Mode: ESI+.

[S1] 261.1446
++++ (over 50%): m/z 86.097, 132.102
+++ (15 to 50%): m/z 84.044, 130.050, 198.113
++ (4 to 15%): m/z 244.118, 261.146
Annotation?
[M+H]+, C11H20N2O5, CC(C)CC(N=C(O)CCC(N)C(=O)O)C(=O)O, gamma-Glutamylleucine [level 2] Regioisomers cannot be ruled out by MS2. Belongs to Organic acids and derivatives / Carboxylic acids and derivatives. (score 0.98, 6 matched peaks). It comes off at 63 s.
Peaks: 261.146 = C11H21N2O5+ precursor | 244.118 = C11H18NO5+ loss of NH3 | 198.113 = C10H16NO3+ loss of CH5NO2 | 132.102 = C6H14NO2+ | 130.050 = C5H8NO3+ | 86.097 = C5H12N+ | 84.044 = C4H6NO+

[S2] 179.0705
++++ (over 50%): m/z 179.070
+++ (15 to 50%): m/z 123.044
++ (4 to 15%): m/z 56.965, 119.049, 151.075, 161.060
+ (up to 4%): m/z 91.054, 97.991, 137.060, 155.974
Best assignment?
Ion C10H11O3+, likely [M+H]+ of C10H10O3; structure open. Confidence 0.94. It comes off at 131 s.
Peaks: 179.070 = C10H11O3+ precursor | 161.060 = C10H9O2+ loss of H2O | 151.075 = C9H11O2+ loss of CO | 137.060 = C8H9O2+ loss of C2H2O | 123.044 = C7H7O2+ loss of C3H4O | 119.049 = C8H7O+ loss of C2H4O2 | 91.054 = C7H7+ loss of C3H4O3
Chance of each structure for C10H10O3 [M+H]+: 18% 5,6-dihydroxy-2-methyl-2,3-dihydroinden-1-one, CC1Cc2cc(O)c(O)cc2C1=O | 4% 3-(3,4-dihydroxyphenyl)-2-methylprop-2-enal, CC(C=O)=Cc1ccc(O)c(O)c1 | 3% 6,7-dihydroxy-3,4-dihydro-2H-naphthalen-1-one, O=C1CCCc2cc(O)c(O)cc21 | 75% other

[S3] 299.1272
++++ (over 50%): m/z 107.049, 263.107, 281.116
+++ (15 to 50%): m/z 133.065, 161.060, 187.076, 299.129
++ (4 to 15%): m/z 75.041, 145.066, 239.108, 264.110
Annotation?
Neutral formula C18H18O4 ([M+H]+); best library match Enterolactone, SMILES O=C1OCC(Cc2cccc(O)c2)C1Cc1cccc(O)c1. Compound class: Furanoid lignans. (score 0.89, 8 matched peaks). It comes off at 196 s.
Peaks: 299.129 = C18H19O4+ precursor | 281.116 = C18H17O3+ loss of H2O | 263.107 = C18H15O2+ loss of 2 H2O | 239.108 = C16H15O2+ loss of C2H4O2 | 187.076 = C12H11O2+ | 161.060 = C10H9O2+ | 133.065 = C9H9O+ | 107.049 = C7H7O+ (*Cc1cccc(O)c1)

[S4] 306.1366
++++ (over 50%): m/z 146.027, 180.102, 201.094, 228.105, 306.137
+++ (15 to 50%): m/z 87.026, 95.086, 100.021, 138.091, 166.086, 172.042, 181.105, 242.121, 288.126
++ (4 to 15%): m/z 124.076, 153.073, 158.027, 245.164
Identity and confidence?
Ion C13H24NO5S+, likely [M+H]+ of C13H23NO5S; structure open. Likely class: Carboxylic acids and derivatives. Confidence 0.96. It comes off at 199 s.
Peaks: 306.137 = C13H24NO5S+ precursor | 288.126 = C13H22NO4S+ loss of H2O | 242.121 = C12H20NO2S+ loss of CH2O2 + H2O | 228.105 = C11H18NO2S+ loss of C2H6O3 | 201.094 = C10H17O2S+ | 180.102 = C10H14NO2+ | 172.042 = C7H10NO2S+ | 166.086 = C9H12NO2+ | 158.027 = C6H8NO2S+ | 153.073 = C9H13S+ | 146.027 = C5H8NO2S+ | 138.091 = C8H12NO+ | 124.076 = C7H10NO+ | 100.021 = C4H6NS+ | 95.086 = C7H11+ | 87.026 = C4H7S+

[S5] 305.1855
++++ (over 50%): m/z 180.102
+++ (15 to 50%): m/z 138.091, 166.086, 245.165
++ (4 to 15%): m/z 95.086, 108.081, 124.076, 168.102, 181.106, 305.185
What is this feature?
The ion is C17H25N2O3+. Confidence 0.98. It comes off at 205 s.
Peaks: 305.185 = C17H25N2O3+ precursor | 245.165 = C15H21N2O+ loss of C2H4O2 | 180.102 = C10H14NO2+ | 168.102 = C9H14NO2+ | 166.086 = C9H12NO2+ | 138.091 = C8H12NO+ | 124.076 = C7H10NO+ | 108.081 = C7H10N+ | 95.086 = C7H11+

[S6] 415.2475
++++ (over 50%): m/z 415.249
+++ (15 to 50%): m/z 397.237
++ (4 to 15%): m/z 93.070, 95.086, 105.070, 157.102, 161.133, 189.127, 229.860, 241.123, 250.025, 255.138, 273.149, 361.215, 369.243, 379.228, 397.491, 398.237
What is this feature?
The ion is C25H35O5+. Confidence 0.99. It comes off at 220 s.
Peaks: 415.249 = C25H35O5+ precursor | 397.237 = C25H33O4+ loss of H2O | 379.228 = C25H31O3+ loss of 2 H2O | 369.243 = C24H33O3+ loss of CH2O2 | 361.215 = C25H29O2+ loss of 3 H2O | 273.149 = C17H21O3+ | 255.138 = C17H19O2+ | 241.123 = C16H17O2+ | 189.127 = C13H17O+ | 161.133 = C12H17+ | 157.102 = C12H13+ | 105.070 = C8H9+ | 95.086 = C7H11+ | 93.070 = C7H9+

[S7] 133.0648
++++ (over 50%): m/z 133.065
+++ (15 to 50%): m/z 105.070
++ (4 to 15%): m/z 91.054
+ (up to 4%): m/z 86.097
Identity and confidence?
The ion is C9H9O+. Confidence 1.00. It comes off at 227 s.
Peaks: 133.065 = C9H9O+ precursor | 105.070 = C8H9+ loss of CO | 91.054 = C7H7+ loss of C2H2O

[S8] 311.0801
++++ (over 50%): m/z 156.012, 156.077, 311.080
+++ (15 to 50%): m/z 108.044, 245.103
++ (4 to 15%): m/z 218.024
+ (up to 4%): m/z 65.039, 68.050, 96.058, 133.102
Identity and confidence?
Level 2: Sulfadimethoxine | C12H14N4O4S | [M+H]+ | COc1cc(NS(=O)(=O)c2ccc(N)cc2)nc(OC)n1. Class: Benzenoids > Benzene and substituted derivatives. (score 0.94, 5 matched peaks). It comes off at 229 s.
Peaks: 311.080 = C12H15N4O4S+ precursor | 245.103 = C12H13N4O2+ loss of H2O2S | 218.024 = C6H8N3O4S+ (*S(=O)(=O)Nc1cc(OC)nc(OC)n1) | 156.077 = C6H10N3O2+ (*Nc1cc(OC)nc(OC)n1) | 156.012 = C6H6NO2S+ (*S(=O)(=O)c1ccc(N)cc1) | 108.044 = C6H6NO+

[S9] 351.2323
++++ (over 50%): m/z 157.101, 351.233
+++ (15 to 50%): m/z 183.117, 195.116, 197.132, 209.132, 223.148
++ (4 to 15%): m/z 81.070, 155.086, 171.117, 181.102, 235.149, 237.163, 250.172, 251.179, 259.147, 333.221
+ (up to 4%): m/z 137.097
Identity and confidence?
The ion is C24H31O2+. Confidence 0.96. It comes off at 232 s.
Peaks: 351.233 = C24H31O2+ precursor | 333.221 = C24H29O+ loss of H2O | 251.179 = C19H23+ | 237.163 = C18H21+ | 235.149 = C18H19+ | 223.148 = C17H19+ | 209.132 = C16H17+ | 197.132 = C15H17+ | 195.116 = C15H15+ | 183.117 = C14H15+ | 181.102 = C14H13+ | 171.117 = C13H15+ | 157.101 = C12H13+ | 155.086 = C12H11+ | 137.097 = C9H13O+ | 81.070 = C6H9+

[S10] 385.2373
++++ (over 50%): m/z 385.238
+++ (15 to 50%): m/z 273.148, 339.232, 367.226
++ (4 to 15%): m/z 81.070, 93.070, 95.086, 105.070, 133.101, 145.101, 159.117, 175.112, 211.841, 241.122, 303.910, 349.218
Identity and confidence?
The ion is C24H33O4+. Likely class: Steroids and steroid derivatives. Confidence 0.99. It comes off at 233 s.
Peaks: 385.238 = C24H33O4+ precursor | 367.226 = C24H31O3+ loss of H2O | 339.232 = C23H31O2+ loss of CH2O2 | 273.148 = C17H21O3+ | 241.122 = C16H17O2+ | 175.112 = C12H15O+ | 159.117 = C12H15+ | 145.101 = C11H13+ | 133.101 = C10H13+ | 105.070 = C8H9+ | 95.086 = C7H11+ | 93.070 = C7H9+ | 81.070 = C6H9+

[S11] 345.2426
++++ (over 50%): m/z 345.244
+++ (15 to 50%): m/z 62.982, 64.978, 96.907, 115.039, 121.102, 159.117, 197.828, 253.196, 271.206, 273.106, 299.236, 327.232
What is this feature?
The ion is C22H33O3+. Confidence 0.98. It comes off at 238 s.
Peaks: 345.244 = C22H33O3+ precursor | 327.232 = C22H31O2+ loss of H2O | 299.236 = C21H31O+ loss of CH2O2 | 271.206 = C19H27O+ loss of C3H6O2 | 253.196 = C19H25+ loss of C3H8O3 | 159.117 = C12H15+ | 121.102 = C9H13+ | 115.039 = C5H7O3+

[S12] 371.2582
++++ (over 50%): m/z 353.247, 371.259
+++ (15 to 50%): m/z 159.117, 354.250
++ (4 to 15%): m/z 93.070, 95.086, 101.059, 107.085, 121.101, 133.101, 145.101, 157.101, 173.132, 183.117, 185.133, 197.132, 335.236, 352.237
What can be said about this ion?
The ion is C24H35O3+. Likely class: Steroids and steroid derivatives. Confidence 1.00. It comes off at 242 s.
Peaks: 371.259 = C24H35O3+ precursor | 353.247 = C24H33O2+ loss of H2O | 335.236 = C24H31O+ loss of 2 H2O | 197.132 = C15H17+ | 185.133 = C14H17+ | 183.117 = C14H15+ | 173.132 = C13H17+ | 159.117 = C12H15+ | 157.101 = C12H13+ | 145.101 = C11H13+ | 133.101 = C10H13+ | 121.101 = C9H13+ | 107.085 = C8H11+ | 101.059 = C5H9O2+ | 95.086 = C7H11+ | 93.070 = C7H9+

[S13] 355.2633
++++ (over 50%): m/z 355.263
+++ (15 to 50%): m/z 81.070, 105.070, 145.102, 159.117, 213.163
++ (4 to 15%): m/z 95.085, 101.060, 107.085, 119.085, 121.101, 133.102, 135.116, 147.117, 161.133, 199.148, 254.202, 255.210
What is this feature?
The ion is C24H35O2+. Likely class: Steroids and steroid derivatives. Confidence 1.00. It comes off at 242 s.
Peaks: 355.263 = C24H35O2+ precursor | 255.210 = C19H27+ | 254.202 = C19H26+• | 213.163 = C16H21+ | 199.148 = C15H19+ | 161.133 = C12H17+ | 159.117 = C12H15+ | 147.117 = C11H15+ | 145.102 = C11H13+ | 135.116 = C10H15+ | 133.102 = C10H13+ | 121.101 = C9H13+ | 119.085 = C9H11+ | 107.085 = C8H11+ | 105.070 = C8H9+ | 101.060 = C5H9O2+ | 95.085 = C7H11+ | 81.070 = C6H9+
Chance of each structure for C24H38O4 [M+H-2H2O]+: 25% Apocholic acid, CC(CCC(=O)O)C1CCC2=C3CCC4CC(O)CCC4(C)C3CC(O)C21C | 11% CC(CCC(=O)O)C1CCC2C3C(O)CC4CCC=CC4(C)C3CC(O)C12C | 64% other

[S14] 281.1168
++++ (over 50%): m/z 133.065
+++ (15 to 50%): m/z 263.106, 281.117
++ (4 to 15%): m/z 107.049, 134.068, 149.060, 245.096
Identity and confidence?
The ion is C18H17O3+. Likely class: Furanoid lignans. Confidence 0.98. It comes off at 254 s.
Peaks: 281.117 = C18H17O3+ precursor | 263.106 = C18H15O2+ loss of H2O | 245.096 = C18H13O+ loss of 2 H2O | 149.060 = C9H9O2+ | 133.065 = C9H9O+ | 107.049 = C7H7O+
Chance of each structure for C18H18O4 [M+H-H2O]+: 30% Enterolactone, O=C1OCC(Cc2cccc(O)c2)C1Cc1cccc(O)c1 | 70% other

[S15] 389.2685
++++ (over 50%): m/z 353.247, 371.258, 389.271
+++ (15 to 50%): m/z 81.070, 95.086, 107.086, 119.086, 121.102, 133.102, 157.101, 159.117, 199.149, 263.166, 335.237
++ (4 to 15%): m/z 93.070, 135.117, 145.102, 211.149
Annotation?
Best formula C24H36O4 as [M+H]+; not identified further. It comes off at 254 s.
Peaks: 389.271 = C24H37O4+ precursor | 371.258 = C24H35O3+ loss of H2O | 353.247 = C24H33O2+ loss of 2 H2O | 335.237 = C24H31O+ loss of 3 H2O | 211.149 = C16H19+ | 199.149 = C15H19+ | 159.117 = C12H15+ | 157.101 = C12H13+ | 145.102 = C11H13+ | 135.117 = C10H15+ | 133.102 = C10H13+ | 121.102 = C9H13+ | 119.086 = C9H11+ | 107.086 = C8H11+ | 95.086 = C7H11+ | 93.070 = C7H9+ | 81.070 = C6H9+

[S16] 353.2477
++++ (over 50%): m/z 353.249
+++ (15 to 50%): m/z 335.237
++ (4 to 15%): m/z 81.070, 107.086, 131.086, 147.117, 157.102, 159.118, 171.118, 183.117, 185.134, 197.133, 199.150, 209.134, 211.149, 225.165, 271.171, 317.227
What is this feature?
The ion is C24H33O2+. Likely class: Steroids and steroid derivatives. Possibly formed in the source. Confidence 0.99. It comes off at 254 s.
Peaks: 353.249 = C24H33O2+ precursor | 335.237 = C24H31O+ loss of H2O | 317.227 = C24H29+ loss of 2 H2O | 211.149 = C16H19+ | 197.133 = C15H17+ | 183.117 = C14H15+ | 171.118 = C13H15+ | 159.118 = C12H15+ | 157.102 = C12H13+ | 147.117 = C11H15+ | 131.086 = C10H11+ | 107.086 = C8H11+ | 81.070 = C6H9+

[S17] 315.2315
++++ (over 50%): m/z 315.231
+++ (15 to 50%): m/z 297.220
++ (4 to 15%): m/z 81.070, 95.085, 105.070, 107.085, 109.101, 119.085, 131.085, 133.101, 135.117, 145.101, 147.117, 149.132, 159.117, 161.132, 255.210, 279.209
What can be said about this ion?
The ion is C21H31O2+. Confidence 1.00. It comes off at 259 s.
Peaks: 315.231 = C21H31O2+ precursor | 297.220 = C21H29O+ loss of H2O | 255.210 = C19H27+ loss of C2H4O2 | 161.132 = C12H17+ | 159.117 = C12H15+ | 149.132 = C11H17+ | 147.117 = C11H15+ | 145.101 = C11H13+ | 135.117 = C10H15+ | 133.101 = C10H13+ | 131.085 = C10H11+ | 119.085 = C9H11+ | 109.101 = C8H13+ | 107.085 = C8H11+ | 105.070 = C8H9+ | 95.085 = C7H11+ | 81.070 = C6H9+

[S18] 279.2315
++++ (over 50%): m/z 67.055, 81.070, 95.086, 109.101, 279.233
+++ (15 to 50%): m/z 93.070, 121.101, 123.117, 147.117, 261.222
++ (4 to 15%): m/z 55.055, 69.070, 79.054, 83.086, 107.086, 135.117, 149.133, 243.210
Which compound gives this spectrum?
The ion is C18H31O2+. Likely class: Fatty Acyls. Confidence 1.00. It comes off at 262 s.
Peaks: 279.233 = C18H31O2+ precursor | 261.222 = C18H29O+ loss of H2O | 243.210 = C18H27+ loss of 2 H2O | 149.133 = C11H17+ | 147.117 = C11H15+ | 135.117 = C10H15+ | 123.117 = C9H15+ | 121.101 = C9H13+ | 109.101 = C8H13+ | 107.086 = C8H11+ | 95.086 = C7H11+ | 93.070 = C7H9+ | 83.086 = C6H11+ | 81.070 = C6H9+ | 79.054 = C6H7+ | 69.070 = C5H9+ | 67.055 = C5H7+ | 55.055 = C4H7+

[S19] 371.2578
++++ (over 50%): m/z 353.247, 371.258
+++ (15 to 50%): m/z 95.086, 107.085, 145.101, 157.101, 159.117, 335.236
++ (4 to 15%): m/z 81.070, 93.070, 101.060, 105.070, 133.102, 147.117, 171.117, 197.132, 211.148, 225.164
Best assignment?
The ion is C24H35O3+. Likely class: Steroids and steroid derivatives. Confidence 1.00. It comes off at 266 s.
Peaks: 371.258 = C24H35O3+ precursor | 353.247 = C24H33O2+ loss of H2O | 335.236 = C24H31O+ loss of 2 H2O | 225.164 = C17H21+ | 211.148 = C16H19+ | 197.132 = C15H17+ | 171.117 = C13H15+ | 159.117 = C12H15+ | 157.101 = C12H13+ | 147.117 = C11H15+ | 145.101 = C11H13+ | 133.102 = C10H13+ | 107.085 = C8H11+ | 105.070 = C8H9+ | 101.060 = C5H9O2+ | 95.086 = C7H11+ | 93.070 = C7H9+ | 81.070 = C6H9+

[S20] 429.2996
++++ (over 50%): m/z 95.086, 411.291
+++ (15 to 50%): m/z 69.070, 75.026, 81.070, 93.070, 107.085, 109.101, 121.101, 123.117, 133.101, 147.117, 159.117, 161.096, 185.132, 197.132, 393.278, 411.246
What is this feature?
The ion is C27H41O4+. Confidence 1.00. It comes off at 267 s.
Peaks: 411.291 = C27H39O3+ loss of H2O | 393.278 = C27H37O2+ loss of 2 H2O | 197.132 = C15H17+ | 185.132 = C14H17+ | 161.096 = C11H13O+ | 159.117 = C12H15+ | 147.117 = C11H15+ | 133.101 = C10H13+ | 123.117 = C9H15+ | 121.101 = C9H13+ | 109.101 = C8H13+ | 107.085 = C8H11+ | 95.086 = C7H11+ | 93.070 = C7H9+ | 81.070 = C6H9+ | 69.070 = C5H9+

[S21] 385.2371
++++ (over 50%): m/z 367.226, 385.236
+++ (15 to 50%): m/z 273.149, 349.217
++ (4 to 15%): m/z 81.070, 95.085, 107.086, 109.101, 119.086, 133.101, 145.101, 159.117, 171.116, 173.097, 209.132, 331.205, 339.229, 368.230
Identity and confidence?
The ion is C24H33O4+. Likely class: Steroids and steroid derivatives. Confidence 0.99. It comes off at 271 s.
Peaks: 385.236 = C24H33O4+ precursor | 367.226 = C24H31O3+ loss of H2O | 349.217 = C24H29O2+ loss of 2 H2O | 331.205 = C24H27O+ loss of 3 H2O | 273.149 = C17H21O3+ | 209.132 = C16H17+ | 173.097 = C12H13O+ | 171.116 = C13H15+ | 159.117 = C12H15+ | 145.101 = C11H13+ | 133.101 = C10H13+ | 119.086 = C9H11+ | 109.101 = C8H13+ | 107.086 = C8H11+ | 95.085 = C7H11+ | 81.070 = C6H9+

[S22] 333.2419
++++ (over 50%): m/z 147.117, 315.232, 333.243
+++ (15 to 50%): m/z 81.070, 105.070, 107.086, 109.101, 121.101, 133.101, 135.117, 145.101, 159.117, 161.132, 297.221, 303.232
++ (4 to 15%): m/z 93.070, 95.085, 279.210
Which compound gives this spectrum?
Ion C21H33O3+, likely [M+H]+ of C21H32O3; structure open. Likely class: Steroids and steroid derivatives. Confidence 0.85. It comes off at 272 s.
Peaks: 333.243 = C21H33O3+ precursor | 315.232 = C21H31O2+ loss of H2O | 303.232 = C20H31O2+ loss of CH2O | 297.221 = C21H29O+ loss of 2 H2O | 279.210 = C21H27+ loss of 3 H2O | 161.132 = C12H17+ | 159.117 = C12H15+ | 147.117 = C11H15+ | 145.101 = C11H13+ | 135.117 = C10H15+ | 133.101 = C10H13+ | 121.101 = C9H13+ | 109.101 = C8H13+ | 107.086 = C8H11+ | 105.070 = C8H9+ | 95.085 = C7H11+ | 93.070 = C7H9+ | 81.070 = C6H9+
Chance of each structure for C21H32O3 [M+H]+: 30% Alfaxalone, CC(=O)C1CCC2C3CCC4CC(O)CCC4(C)C3C(=O)CC12C | 13% CC(=O)C1=CCC2C3CCC4CC(O)C(O)CC4(C)C3CCC12C | 12% 21-Hydroxypregnenolone, CC12CCC(O)CC1=CCC1C2CCC2(C)C(C(=O)CO)CCC12 | 8% CC(=O)C1CCC2C3CC(O)=C4CC(O)CCC4(C)C3CCC12C | 37% other

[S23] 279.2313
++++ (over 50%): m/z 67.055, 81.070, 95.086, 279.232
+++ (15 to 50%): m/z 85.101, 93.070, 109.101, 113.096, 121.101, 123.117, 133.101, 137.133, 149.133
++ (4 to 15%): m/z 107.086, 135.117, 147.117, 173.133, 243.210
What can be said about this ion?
The ion is C18H31O2+. Likely class: Fatty Acyls. Confidence 1.00. It comes off at 273 s.
Peaks: 279.232 = C18H31O2+ precursor | 243.210 = C18H27+ loss of 2 H2O | 149.133 = C11H17+ | 147.117 = C11H15+ | 137.133 = C10H17+ | 135.117 = C10H15+ | 133.101 = C10H13+ | 123.117 = C9H15+ | 121.101 = C9H13+ | 113.096 = C7H13O+ | 109.101 = C8H13+ | 107.086 = C8H11+ | 95.086 = C7H11+ | 93.070 = C7H9+ | 85.101 = C6H13+ | 81.070 = C6H9+ | 67.055 = C5H7+

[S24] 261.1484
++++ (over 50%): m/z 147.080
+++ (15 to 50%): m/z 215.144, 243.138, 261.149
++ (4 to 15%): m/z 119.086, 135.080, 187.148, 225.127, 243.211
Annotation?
The ion is C16H21O3+. Confidence 1.00. It comes off at 274 s.
Peaks: 261.149 = C16H21O3+ precursor | 243.138 = C16H19O2+ loss of H2O | 225.127 = C16H17O+ loss of 2 H2O | 215.144 = C15H19O+ loss of CH2O2 | 187.148 = C14H19+ loss of C2H2O3 | 147.080 = C10H11O+ | 135.080 = C9H11O+ | 119.086 = C9H11+

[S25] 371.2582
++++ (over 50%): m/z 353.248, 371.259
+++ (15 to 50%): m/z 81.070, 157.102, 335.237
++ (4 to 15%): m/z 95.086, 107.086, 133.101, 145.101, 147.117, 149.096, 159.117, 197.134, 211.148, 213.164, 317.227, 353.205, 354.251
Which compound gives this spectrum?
The ion is C24H35O3+. Likely class: Steroids and steroid derivatives. Confidence 1.00. It comes off at 277 s.
Peaks: 371.259 = C24H35O3+ precursor | 353.248 = C24H33O2+ loss of H2O | 335.237 = C24H31O+ loss of 2 H2O | 317.227 = C24H29+ loss of 3 H2O | 213.164 = C16H21+ | 211.148 = C16H19+ | 159.117 = C12H15+ | 157.102 = C12H13+ | 149.096 = C10H13O+ | 147.117 = C11H15+ | 145.101 = C11H13+ | 133.101 = C10H13+ | 107.086 = C8H11+ | 95.086 = C7H11+ | 81.070 = C6H9+

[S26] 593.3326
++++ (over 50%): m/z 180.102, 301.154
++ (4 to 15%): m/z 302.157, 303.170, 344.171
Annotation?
Ion C33H45N4O6+, likely [M+H]+ of C33H44N4O6; structure open. Likely class: Tetrapyrroles and derivatives. Confidence 0.99. It comes off at 283 s.
Peaks: 303.170 = C17H23N2O3+ | 301.154 = C17H21N2O3+ | 180.102 = C10H14NO2+
Chance of each structure for C33H44N4O6 [M+H]+: 30% Urobilinogen, CCC1=C(C)C(Cc2[nH]c(Cc3[nH]c(CC4NC(=O)C(C)=C4CC)c(C)c3CCC(=O)O)c(CCC(=O)O)c2C)NC1=O | 70% other

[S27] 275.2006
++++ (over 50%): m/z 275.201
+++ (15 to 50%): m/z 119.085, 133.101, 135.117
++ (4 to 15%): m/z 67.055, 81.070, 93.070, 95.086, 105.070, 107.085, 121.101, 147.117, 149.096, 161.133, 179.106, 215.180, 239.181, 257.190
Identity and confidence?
The ion is C18H27O2+. Confidence 1.00. It comes off at 299 s.
Peaks: 275.201 = C18H27O2+ precursor | 257.190 = C18H25O+ loss of H2O | 215.180 = C16H23+ loss of C2H4O2 | 179.106 = C11H15O2+ loss of C7H12 | 161.133 = C12H17+ | 149.096 = C10H13O+ | 147.117 = C11H15+ | 135.117 = C10H15+ | 133.101 = C10H13+ | 121.101 = C9H13+ | 119.085 = C9H11+ | 107.085 = C8H11+ | 105.070 = C8H9+ | 95.086 = C7H11+ | 93.070 = C7H9+ | 81.070 = C6H9+ | 67.055 = C5H7+

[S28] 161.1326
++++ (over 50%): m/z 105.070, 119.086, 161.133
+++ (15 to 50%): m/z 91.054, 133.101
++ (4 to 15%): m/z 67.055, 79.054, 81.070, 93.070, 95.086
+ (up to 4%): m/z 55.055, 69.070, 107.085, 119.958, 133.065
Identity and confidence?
The ion is C12H17+. Confidence 0.99. It comes off at 299 s.
Peaks: 161.133 = C12H17+ precursor | 133.101 = C10H13+ loss of C2H4 | 119.086 = C9H11+ loss of C3H6 | 107.085 = C8H11+ loss of C4H6 | 105.070 = C8H9+ loss of C4H8 | 95.086 = C7H11+ loss of C5H6 | 93.070 = C7H9+ loss of C5H8 | 91.054 = C7H7+ loss of C5H10 | 81.070 = C6H9+ loss of C6H8 | 79.054 = C6H7+ loss of C6H10 | 69.070 = C5H9+ loss of C7H8 | 67.055 = C5H7+ loss of C7H10 | 55.055 = C4H7+

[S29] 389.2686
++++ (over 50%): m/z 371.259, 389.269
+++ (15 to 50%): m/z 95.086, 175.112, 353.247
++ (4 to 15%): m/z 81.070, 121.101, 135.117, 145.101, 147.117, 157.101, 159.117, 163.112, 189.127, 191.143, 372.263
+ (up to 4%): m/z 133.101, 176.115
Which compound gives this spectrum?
Ion C24H37O4+, likely [M+H]+ of C24H36O4; structure open. Likely class: Steroids and steroid derivatives. Confidence 0.93. It comes off at 305 s.
Peaks: 389.269 = C24H37O4+ precursor | 371.259 = C24H35O3+ loss of H2O | 353.247 = C24H33O2+ loss of 2 H2O | 191.143 = C13H19O+ | 189.127 = C13H17O+ | 175.112 = C12H15O+ | 163.112 = C11H15O+ | 159.117 = C12H15+ | 157.101 = C12H13+ | 147.117 = C11H15+ | 145.101 = C11H13+ | 135.117 = C10H15+ | 133.101 = C10H13+ | 121.101 = C9H13+ | 95.086 = C7H11+ | 81.070 = C6H9+
Chance of each structure for C24H36O4 [M+H]+: 44% 3beta-Hydroxy-7-oxochol-5-en-24-oic Acid, CC(CCC(=O)O)C1CCC2C3C(=O)C=C4CC(O)CCC4(C)C3CCC12C | 9% 3beta-Hydroxy-11-oxo-5beta-chol-8-en-24-oic Acid, CC(CCC(=O)O)C1CCC2C3=C(C(=O)CC21C)C1(C)CCC(O)CC1CC3 | 5% CC(CCC(=O)O)C1CCC2C3CC(=O)C4CC(O)CCC4(C)C3=CCC12C (in silico) | 42% other

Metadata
Organism: Rattus
MS platform: Q Exactive
Preparation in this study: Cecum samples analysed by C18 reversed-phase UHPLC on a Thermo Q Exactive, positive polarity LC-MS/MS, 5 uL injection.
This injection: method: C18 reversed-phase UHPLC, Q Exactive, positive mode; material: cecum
Data set: SEED - Rat Cecum
